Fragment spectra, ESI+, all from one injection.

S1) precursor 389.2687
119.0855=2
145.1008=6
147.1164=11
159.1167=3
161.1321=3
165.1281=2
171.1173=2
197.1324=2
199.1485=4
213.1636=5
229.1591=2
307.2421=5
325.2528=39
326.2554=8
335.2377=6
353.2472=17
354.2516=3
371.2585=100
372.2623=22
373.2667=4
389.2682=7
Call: Composition C24H37O4+; not identified further. Class: Steroids and steroid derivatives. RT 308 s.
Assigned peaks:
145.1008 = C11H13+
147.1164 = C11H15+
213.1636 = C16H21+
307.2421 = C23H31+ (CH6O4 lost)
325.2528 = C23H33O+ (CH2O2 + H2O lost)
353.2472 = C24H33O2+ (2 H2O lost)
371.2585 = C24H35O3+ (H2O lost)
389.2682 = precursor

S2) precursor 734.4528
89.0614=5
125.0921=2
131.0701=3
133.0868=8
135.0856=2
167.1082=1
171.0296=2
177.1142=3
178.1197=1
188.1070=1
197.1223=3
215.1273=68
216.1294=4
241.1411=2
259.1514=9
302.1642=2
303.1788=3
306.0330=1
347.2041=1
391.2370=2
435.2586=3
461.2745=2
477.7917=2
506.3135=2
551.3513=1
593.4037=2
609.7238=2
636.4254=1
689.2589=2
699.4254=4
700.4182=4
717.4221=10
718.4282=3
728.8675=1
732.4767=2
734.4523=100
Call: Ion C33H68NO16+, likely [M+NH4]+ of C33H64O16; structure open. RT 239 s.
Chance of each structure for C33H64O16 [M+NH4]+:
O=C(O)CCCCCCCC(=O)OCCOCCOCCOCCOCCOCCOCCOCCOCCOCCOCCOCCO (in silico), p=0.19
none of these, p=0.81
Assigned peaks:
131.0701 = C6H11O3+
215.1273 = C11H19O4+
259.1514 = C13H23O5+
303.1788 = C15H27O6+
717.4221 = C33H65O16+ (NH3 lost)
734.4523 = precursor

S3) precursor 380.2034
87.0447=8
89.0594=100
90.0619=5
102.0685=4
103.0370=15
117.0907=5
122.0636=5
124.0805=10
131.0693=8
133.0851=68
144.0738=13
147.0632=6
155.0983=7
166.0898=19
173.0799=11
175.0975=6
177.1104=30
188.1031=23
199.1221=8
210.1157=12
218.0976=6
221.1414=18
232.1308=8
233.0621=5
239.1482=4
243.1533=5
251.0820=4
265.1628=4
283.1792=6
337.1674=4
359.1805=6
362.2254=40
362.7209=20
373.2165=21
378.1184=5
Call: No annotation. RT 191 s.

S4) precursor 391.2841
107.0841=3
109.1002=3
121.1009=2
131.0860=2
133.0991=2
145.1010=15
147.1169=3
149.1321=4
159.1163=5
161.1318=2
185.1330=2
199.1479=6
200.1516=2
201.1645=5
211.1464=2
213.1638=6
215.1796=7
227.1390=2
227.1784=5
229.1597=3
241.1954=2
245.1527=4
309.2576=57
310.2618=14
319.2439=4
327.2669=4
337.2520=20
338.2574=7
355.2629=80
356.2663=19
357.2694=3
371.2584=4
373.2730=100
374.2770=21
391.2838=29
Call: Level 2: 12-Ketolithocholic acid | C24H38O4 | [M+H]+ | CC(CCC(=O)O)C1CCC2C3CCC4CC(O)CCC4(C)C3CC(=O)C12C. RT 305 s.
Assigned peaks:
145.1010 = C11H13+
149.1321 = C11H17+
161.1318 = C12H17+
199.1479 = C15H19+
213.1638 = C16H21+
215.1796 = C16H23+
227.1784 = C17H23+
245.1527 = C16H21O2+
309.2576 = C23H33+ (CH6O4 lost)
327.2669 = C23H35O+ (CH2O2 + H2O lost)
337.2520 = C24H33O+ (3 H2O lost)
355.2629 = C24H35O2+ (2 H2O lost)
373.2730 = C24H37O3+ (H2O lost)
391.2838 = precursor

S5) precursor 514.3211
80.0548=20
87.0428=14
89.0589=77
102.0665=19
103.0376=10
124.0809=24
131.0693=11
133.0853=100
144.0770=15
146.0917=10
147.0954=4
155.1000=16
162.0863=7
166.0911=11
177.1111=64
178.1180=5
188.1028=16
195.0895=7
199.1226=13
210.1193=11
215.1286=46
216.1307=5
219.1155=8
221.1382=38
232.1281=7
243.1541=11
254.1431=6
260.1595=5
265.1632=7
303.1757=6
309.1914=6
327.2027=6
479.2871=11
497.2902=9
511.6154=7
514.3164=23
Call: Composition C23H48NO11+; not identified further. RT 228 s.
Assigned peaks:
87.0428 = C4H7O2+
89.0589 = C4H9O2+
103.0376 = C4H7O3+
131.0693 = C6H11O3+
215.1286 = C14H17NO+•
219.1155 = C17H15+
221.1382 = C10H21O5+
265.1632 = C12H25O6+
309.1914 = C14H29O7+
514.3164 = precursor

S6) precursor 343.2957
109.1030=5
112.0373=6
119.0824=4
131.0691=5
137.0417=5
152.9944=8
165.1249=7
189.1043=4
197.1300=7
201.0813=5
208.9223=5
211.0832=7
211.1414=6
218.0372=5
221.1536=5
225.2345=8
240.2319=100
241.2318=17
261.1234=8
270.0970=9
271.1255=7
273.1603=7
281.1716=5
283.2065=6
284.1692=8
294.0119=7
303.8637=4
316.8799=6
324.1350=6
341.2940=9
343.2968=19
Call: Composition C19H39N2O3+; not identified further. RT 280 s.
Assigned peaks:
131.0691 = C6H11O3+
240.2319 = C15H30NO+

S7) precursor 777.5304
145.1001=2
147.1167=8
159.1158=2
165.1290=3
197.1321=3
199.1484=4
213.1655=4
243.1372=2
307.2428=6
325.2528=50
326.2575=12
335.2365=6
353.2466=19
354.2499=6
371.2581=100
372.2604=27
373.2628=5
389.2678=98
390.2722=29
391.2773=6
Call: Composition C48H73O8+; not identified further. Class: Steroids and steroid derivatives. RT 308 s.
Assigned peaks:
147.1167 = C11H15+
325.2528 = C23H33O+
335.2365 = C24H31O+
353.2466 = C24H33O2+
371.2581 = C24H35O3+
389.2678 = C24H37O4+

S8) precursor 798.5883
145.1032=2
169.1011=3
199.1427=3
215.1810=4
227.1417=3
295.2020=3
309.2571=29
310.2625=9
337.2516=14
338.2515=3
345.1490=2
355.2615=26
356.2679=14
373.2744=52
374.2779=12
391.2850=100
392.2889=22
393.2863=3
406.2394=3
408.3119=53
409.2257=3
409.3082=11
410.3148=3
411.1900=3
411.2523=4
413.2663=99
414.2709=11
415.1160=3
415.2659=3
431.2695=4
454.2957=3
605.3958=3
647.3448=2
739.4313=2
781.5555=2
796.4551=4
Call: Composition C48H80NO8+; not identified further. This ion alone may not settle the call. RT 305 s.
Assigned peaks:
309.2571 = C23H33+
337.2516 = C24H33O+
355.2615 = C24H35O2+
356.2679 = C24H36O2+•
409.3082 = C28H41O2+
411.2523 = C26H35O4+
413.2663 = C26H37O4+

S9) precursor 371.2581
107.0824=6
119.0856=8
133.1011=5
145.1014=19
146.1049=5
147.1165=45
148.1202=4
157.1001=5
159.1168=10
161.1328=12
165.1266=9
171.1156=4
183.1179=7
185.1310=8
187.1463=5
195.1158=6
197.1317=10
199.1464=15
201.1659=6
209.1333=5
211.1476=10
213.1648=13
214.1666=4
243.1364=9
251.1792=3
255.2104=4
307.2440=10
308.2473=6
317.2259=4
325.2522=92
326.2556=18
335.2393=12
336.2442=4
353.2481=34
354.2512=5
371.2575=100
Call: Composition C24H35O3+; not identified further. Class: Steroids and steroid derivatives. May be an in-source fragment of S7. RT 307 s.
Assigned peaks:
119.0856 = C9H11+
145.1014 = C11H13+
147.1165 = C11H15+
157.1001 = C12H13+
159.1168 = C12H15+
161.1328 = C12H17+
165.1266 = C11H17O+
171.1156 = C13H15+
185.1310 = C14H17+
187.1463 = C14H19+
195.1158 = C15H15+
197.1317 = C15H17+
199.1464 = C15H19+
211.1476 = C16H19+
243.1364 = C16H19O2+
255.2104 = C19H27+
325.2522 = C23H33O+ (CH2O2 lost)
353.2481 = C24H33O2+ (H2O lost)
371.2575 = precursor

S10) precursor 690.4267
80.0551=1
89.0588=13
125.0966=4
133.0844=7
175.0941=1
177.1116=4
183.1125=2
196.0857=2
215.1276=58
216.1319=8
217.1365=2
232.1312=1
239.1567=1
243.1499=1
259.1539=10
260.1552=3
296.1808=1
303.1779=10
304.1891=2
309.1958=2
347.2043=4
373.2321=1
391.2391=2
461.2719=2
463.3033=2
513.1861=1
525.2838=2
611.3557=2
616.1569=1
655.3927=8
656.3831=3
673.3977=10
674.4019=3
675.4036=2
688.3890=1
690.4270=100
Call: Ion C31H64NO15+, likely [M+NH4]+ of C31H60O15; structure open. RT 237 s.
Chance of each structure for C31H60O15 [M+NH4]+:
O=C(O)CCCCCCCC(=O)OCCOCCOCCOCCOCCOCCOCCOCCOCCOCCOCCO (in silico), p=0.19
none of these, p=0.81
Assigned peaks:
89.0588 = C4H9O2+
125.0966 = C8H13O+
215.1276 = C11H19O4+
259.1539 = C13H23O5+
303.1779 = C15H27O6+
347.2043 = C17H31O7+
656.3831 = C30H58NO14+ (CH6O lost)
673.3977 = C31H61O15+ (NH3 lost)
690.4270 = precursor

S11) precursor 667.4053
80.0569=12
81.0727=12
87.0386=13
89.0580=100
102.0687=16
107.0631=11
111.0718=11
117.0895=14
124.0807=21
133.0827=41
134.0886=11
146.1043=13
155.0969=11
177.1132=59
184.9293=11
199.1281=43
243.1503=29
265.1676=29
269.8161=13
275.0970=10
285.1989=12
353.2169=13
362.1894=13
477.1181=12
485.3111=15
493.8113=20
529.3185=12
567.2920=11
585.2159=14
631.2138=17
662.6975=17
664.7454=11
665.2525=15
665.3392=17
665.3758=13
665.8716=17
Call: Unknown. RT 240 s.

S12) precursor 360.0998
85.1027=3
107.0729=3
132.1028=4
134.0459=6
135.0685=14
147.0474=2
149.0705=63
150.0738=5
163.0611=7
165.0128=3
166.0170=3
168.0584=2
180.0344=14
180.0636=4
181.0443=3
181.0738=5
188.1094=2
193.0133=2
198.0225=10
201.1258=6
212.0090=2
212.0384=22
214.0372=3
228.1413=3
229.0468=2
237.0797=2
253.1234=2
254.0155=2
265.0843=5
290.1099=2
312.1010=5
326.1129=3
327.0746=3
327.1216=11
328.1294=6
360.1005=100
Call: Formula C17H17N3O4S, ion [M+H]+. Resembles Omeprazole sulfide 5-carboxylic acid (COc1ccc2[nH]c(SCc3ncc(C(=O)O)c(OC)c3C)nc2c1) but not peak for peak; possibly an isomer. RT 167 s.
Assigned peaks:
149.0705 = C8H9N2O+
163.0611 = C9H9NO2+•
180.0344 = C8H8N2OS+•
212.0384 = C12H8N2S+•
326.1129 = C17H16N3O4+ (H2S lost)
327.1216 = C17H17N3O4+•
360.1005 = precursor

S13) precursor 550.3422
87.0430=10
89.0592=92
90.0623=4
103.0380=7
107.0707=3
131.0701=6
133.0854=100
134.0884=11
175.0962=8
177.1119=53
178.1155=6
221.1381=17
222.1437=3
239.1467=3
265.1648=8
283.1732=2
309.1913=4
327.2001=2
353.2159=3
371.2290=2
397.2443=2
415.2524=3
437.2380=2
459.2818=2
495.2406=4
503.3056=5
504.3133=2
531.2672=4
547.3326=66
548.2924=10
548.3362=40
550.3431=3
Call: Ion C23H52NO13+, likely [M+NH4]+ of C23H48O13; structure open. Class: Organooxygen compounds. RT 172 s.
Chance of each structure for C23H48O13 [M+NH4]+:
OCCOCCOCCOCCOCCOCCOCCOCCOCCOCCOCCOCO (in silico), p=0.06
OCCOCCOCCOCCOCCOCCOCCOCCOCCOCCOCC(O)CO (in silico), p=0.05
none of these, p=0.89
Assigned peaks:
87.0430 = C4H7O2+
89.0592 = C4H9O2+
103.0380 = C4H7O3+
131.0701 = C6H11O3+
175.0962 = C8H15O4+
221.1381 = C10H21O5+
265.1648 = C12H25O6+
503.3056 = C22H47O12+ (CH5NO lost)

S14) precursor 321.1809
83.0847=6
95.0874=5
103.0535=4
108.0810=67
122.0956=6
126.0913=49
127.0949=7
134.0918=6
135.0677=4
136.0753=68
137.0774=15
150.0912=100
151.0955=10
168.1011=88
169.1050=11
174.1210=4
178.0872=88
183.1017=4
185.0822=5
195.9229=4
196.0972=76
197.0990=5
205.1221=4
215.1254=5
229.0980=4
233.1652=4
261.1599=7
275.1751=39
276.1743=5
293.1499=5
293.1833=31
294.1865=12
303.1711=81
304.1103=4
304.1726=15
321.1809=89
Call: Ion C17H25N2O4+, likely [M+H]+ of C17H24N2O4; structure open. RT 208 s.
Assigned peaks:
83.0847 = C6H11+
103.0535 = C8H7+
108.0810 = C7H10N+
122.0956 = C8H12N+
126.0913 = C7H12NO+
136.0753 = C8H10NO+
150.0912 = C9H12NO+
168.1011 = C9H14NO2+
196.0972 = C10H14NO3+
261.1599 = C15H21N2O2+ (C2H4O2 lost)
275.1751 = C16H23N2O2+ (CH2O2 lost)
293.1499 = C15H21N2O4+ (C2H4 lost)
293.1833 = C16H25N2O3+ (CO lost)
321.1809 = precursor

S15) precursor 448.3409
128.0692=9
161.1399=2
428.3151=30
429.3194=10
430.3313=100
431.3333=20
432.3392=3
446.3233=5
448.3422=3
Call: Composition C27H46NO4+; not identified further. Class: Steroids and steroid derivatives. RT 233 s.
Assigned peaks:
128.0692 = C6H10NO2+
430.3313 = C27H44NO3+ (H2O lost)
448.3422 = precursor

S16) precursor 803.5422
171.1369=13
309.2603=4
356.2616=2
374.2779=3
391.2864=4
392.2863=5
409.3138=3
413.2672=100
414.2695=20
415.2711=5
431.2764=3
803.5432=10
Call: Composition C48H76NaO8+; not identified further. Class: Steroids and steroid derivatives. RT 304 s.
Assigned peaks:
171.1369 = C10H19O2+
413.2672 = C26H37O4+
803.5432 = precursor

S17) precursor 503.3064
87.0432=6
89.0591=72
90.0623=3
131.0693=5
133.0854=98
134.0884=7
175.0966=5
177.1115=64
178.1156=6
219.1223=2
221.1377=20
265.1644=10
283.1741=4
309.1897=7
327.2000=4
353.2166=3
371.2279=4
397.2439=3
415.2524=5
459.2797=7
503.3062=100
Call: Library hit: undecaethylene glycol; C22H46O12; [M+H]+; OCCOCCOCCOCCOCCOCCOCCOCCOCCOCCOCCO. Belongs to Organic oxygen compounds / Organooxygen compounds. RT 167 s.
Assigned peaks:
87.0432 = C4H7O2+
89.0591 = C4H9O2+ (*CCOCCO)
131.0693 = C6H11O3+
175.0966 = C8H15O4+
221.1377 = C10H21O5+ (*CCOCCOCCOCCOCCO)
265.1644 = C12H25O6+ (*CCOCCOCCOCCOCCOCCO)
283.1741 = C12H27O7+ (*OCCOCCOCCOCCOCCOCCO)
327.2000 = C14H31O8+ (*OCCOCCOCCOCCOCCOCCOCCO)
503.3062 = precursor

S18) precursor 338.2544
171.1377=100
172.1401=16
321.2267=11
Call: Composition C16H36NO6+; not identified further. This ion alone may not settle the call. RT 291 s.
Assigned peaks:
171.1377 = C10H19O2+
321.2267 = C16H33O6+ (NH3 lost)

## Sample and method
Sample origin: Homo sapiens
Acquired on: maXis impact HD
Study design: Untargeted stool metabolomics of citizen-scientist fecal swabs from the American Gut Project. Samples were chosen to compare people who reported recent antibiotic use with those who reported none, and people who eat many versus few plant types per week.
Extract: 90% ethanol-water
Material: stool (fecal swab)
Method: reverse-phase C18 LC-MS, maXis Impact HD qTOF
Title: American Gut Phase 1 - Metabolomics
